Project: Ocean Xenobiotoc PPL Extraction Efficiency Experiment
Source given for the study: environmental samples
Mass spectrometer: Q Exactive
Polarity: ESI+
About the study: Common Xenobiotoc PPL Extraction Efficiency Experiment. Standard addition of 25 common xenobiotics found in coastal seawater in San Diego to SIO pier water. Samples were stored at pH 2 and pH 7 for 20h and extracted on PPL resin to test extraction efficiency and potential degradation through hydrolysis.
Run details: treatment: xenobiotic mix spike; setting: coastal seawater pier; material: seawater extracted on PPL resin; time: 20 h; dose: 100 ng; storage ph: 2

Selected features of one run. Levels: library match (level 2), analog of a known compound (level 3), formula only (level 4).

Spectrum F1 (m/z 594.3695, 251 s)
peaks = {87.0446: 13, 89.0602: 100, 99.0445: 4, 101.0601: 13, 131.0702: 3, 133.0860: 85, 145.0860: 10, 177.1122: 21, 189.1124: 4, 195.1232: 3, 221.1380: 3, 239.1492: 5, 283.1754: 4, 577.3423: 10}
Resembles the [M+NH4]+ spectrum of dodecaethylene glycol (OCCOCCOCCOCCOCCOCCOCCOCCOCCOCCOCCOCCO, m/z 564.3590); the precursor differs by +CH2O. That gives C25H52O14 ([M+NH4]+). The link is tentative.
Assigned peaks: 87.0446: C4H7O2+; 89.0602: C4H9O2+; 131.0702: C6H11O3+; 133.0860: C6H13O3+; 177.1122: C8H17O4+; 221.1380: C10H21O5+

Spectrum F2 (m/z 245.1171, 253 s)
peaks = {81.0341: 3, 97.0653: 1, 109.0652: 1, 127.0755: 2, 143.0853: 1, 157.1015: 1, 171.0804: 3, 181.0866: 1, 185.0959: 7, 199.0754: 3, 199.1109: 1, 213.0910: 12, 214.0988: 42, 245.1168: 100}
Ion formula C15H17O3+; adduct and structure open. Confidence 1.00.
Assigned peaks: 81.0341: C5H5O+; 171.0804: C12H11O+ (C3H6O2 lost); 185.0959: C13H13O+ (C2H4O2 lost); 199.0754: C13H11O2+ (C2H6O lost); 213.0910: C14H13O2+ (CH4O lost); 214.0988: C14H14O2+•; 245.1168: C15H17O3+ (precursor)

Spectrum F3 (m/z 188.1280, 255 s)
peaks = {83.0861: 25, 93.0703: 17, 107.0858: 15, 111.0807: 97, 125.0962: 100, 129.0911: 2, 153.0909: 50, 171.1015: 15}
Ion formula C9H18NO3+; adduct and structure open. Confidence 1.00.
Assigned peaks: 83.0861: C6H11+; 93.0703: C7H9+ (C2H9NO3 lost); 107.0858: C8H11+ (CH7NO3 lost); 111.0807: C7H11O+ (C2H7NO2 lost); 125.0962: C8H13O+ (CH5NO2 lost); 153.0909: C9H13O2+ (H2O + NH3 lost); 171.1015: C9H15O3+ (NH3 lost)

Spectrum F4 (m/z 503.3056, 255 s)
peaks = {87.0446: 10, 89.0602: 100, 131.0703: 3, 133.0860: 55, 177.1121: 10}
Putatively undecaethylene glycol (C22H46O12, [M+H]+): OCCOCCOCCOCCOCCOCCOCCOCCOCCOCCOCCO.
Assigned peaks: 87.0446: C4H7O2+; 89.0602: C4H9O2+ from *CCOCCO; 131.0703: C6H11O3+; 133.0860: C6H13O3+ from *CCOCCOCCO; 177.1121: C8H17O4+ from *CCOCCOCCOCCO

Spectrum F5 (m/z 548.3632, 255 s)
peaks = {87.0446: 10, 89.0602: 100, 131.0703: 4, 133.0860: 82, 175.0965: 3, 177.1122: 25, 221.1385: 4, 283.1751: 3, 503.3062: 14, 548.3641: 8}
Likely formula C24H50O12 ([M+NH4]+, ion C24H54NO12+). Class: Organooxygen compounds. Confidence 0.95.
Assigned peaks: 87.0446: C4H7O2+; 89.0602: C4H9O2+; 133.0860: C6H13O3+; 177.1122: C8H17O4+; 221.1385: C10H21O5+; 503.3062: C22H47O12+ (C2H7N lost); 548.3641: C24H54NO12+ (precursor)
Possible structures for C24H50O12 [M+NH4]+ (probability): CCOCCOCCOCCOCCOCCOCCOCCOCCOCCOCCOCCO (in silico): 0.13; not listed: 0.87
